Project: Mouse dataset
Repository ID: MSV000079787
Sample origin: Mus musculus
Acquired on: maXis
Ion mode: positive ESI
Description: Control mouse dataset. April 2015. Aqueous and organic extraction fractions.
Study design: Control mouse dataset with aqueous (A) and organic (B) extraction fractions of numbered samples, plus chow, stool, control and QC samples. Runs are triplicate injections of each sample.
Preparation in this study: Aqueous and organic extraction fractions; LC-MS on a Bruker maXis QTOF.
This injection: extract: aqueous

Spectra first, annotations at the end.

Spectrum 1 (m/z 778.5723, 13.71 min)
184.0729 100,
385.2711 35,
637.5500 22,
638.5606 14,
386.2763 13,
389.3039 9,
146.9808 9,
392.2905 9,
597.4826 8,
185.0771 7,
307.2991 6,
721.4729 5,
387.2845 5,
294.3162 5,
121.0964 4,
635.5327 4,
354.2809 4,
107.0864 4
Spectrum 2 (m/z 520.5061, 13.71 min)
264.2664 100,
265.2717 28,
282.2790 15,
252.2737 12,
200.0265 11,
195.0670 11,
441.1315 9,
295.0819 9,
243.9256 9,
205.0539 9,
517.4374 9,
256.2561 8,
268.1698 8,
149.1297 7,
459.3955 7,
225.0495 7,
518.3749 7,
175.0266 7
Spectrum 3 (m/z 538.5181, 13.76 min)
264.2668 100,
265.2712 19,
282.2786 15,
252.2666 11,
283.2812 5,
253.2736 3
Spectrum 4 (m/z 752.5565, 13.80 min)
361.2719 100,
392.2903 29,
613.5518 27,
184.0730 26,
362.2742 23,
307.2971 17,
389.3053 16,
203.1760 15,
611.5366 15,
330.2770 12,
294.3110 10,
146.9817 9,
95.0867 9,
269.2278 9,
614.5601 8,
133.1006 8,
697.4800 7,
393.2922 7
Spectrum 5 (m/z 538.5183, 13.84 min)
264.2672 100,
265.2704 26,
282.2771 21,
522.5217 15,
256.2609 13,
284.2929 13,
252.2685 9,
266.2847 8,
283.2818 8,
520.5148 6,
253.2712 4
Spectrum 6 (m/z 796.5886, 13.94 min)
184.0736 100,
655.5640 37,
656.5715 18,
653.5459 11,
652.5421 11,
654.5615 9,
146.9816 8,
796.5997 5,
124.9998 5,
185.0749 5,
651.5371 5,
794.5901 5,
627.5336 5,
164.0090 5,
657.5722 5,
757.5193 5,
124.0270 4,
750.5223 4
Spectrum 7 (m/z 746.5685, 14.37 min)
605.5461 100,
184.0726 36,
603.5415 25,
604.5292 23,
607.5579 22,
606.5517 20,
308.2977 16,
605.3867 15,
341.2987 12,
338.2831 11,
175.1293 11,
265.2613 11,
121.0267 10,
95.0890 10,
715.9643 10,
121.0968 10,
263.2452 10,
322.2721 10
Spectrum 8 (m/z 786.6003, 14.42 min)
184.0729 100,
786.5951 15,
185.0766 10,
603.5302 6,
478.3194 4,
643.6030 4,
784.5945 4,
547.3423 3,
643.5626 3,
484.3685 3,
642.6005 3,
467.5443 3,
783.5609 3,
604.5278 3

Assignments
1 (778.5723): Ion formula C45H81NO7P+; adduct and structure open. (p = 0.98).
Peak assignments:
- 107.0864 = C8H11+
- 294.3162 = C20H40N+
- 307.2991 = C21H39O+
- 389.3039 = C25H41O3+
- 638.5606 = C39H77NO3P+
2 (520.5061): Level 3: Cer 18:1;O2/16:0 | C34H67NO3 | [M+H-H2O]+. Double-bond positions are not determined.
Peak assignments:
- 264.2664 = C18H34N+
- 282.2790 = C18H36NO+
3 (538.5181): Head-group and chain ions give ceramide: Cer 18:1;O2/16:0, C34H67NO3, [M+H]+.
Peak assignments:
- 252.2666 = C17H34N+
- 264.2668 = C18H34N+
- 282.2786 = C18H36NO+
4 (752.5565): Ion formula C43H79NO7P+; adduct and structure open.
Peak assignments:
- 133.1006 = C10H13+
- 307.2971 = C21H39O+
- 330.2770 = C22H36NO+
- 361.2719 = C23H37O3+
- 389.3053 = C25H41O3+
- 392.2903 = C20H43NO4P+
- 611.5366 = C41H71O3+
- 613.5518 = C41H73O3+
5 (538.5183): [M+H]+ of Cer 18:1;O2/16:0, C34H67NO3 (rule-based lipid annotation).
Peak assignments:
- 252.2685 = C17H34N+
- 256.2609 = C16H34NO+
- 264.2672 = C18H34N+
- 266.2847 = C18H36N+
- 282.2771 = C18H36NO+
- 284.2929 = C18H38NO+
6 (796.5886): Ion formula C45H83NO8P+; adduct and structure open.
Peak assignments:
- 124.9998 = C2H6O4P+
- 164.0090 = C4H7NO4P+
- 627.5336 = C41H71O4+
- 651.5371 = C43H71O4+
- 652.5421 = C39H75NO4P+
- 655.5640 = C43H75O4+
- 656.5715 = C39H79NO4P+
7 (746.5685): Ion formula C41H81NO8P+; adduct and structure open. Class: Glycerophospholipids.
Peak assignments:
- 121.0267 = C7H5O2+
- 322.2721 = C20H36NO2+
- 604.5292 = C38H70NO4+
- 605.5461 = C39H73O4+
8 (786.6003): Fragments are those of a phosphatidylcholine. Mass fits PC 36:2, C44H84NO8P, as [M+H]+.
Peak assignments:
- 603.5302 = C39H71O4+
- 786.5951 = precursor
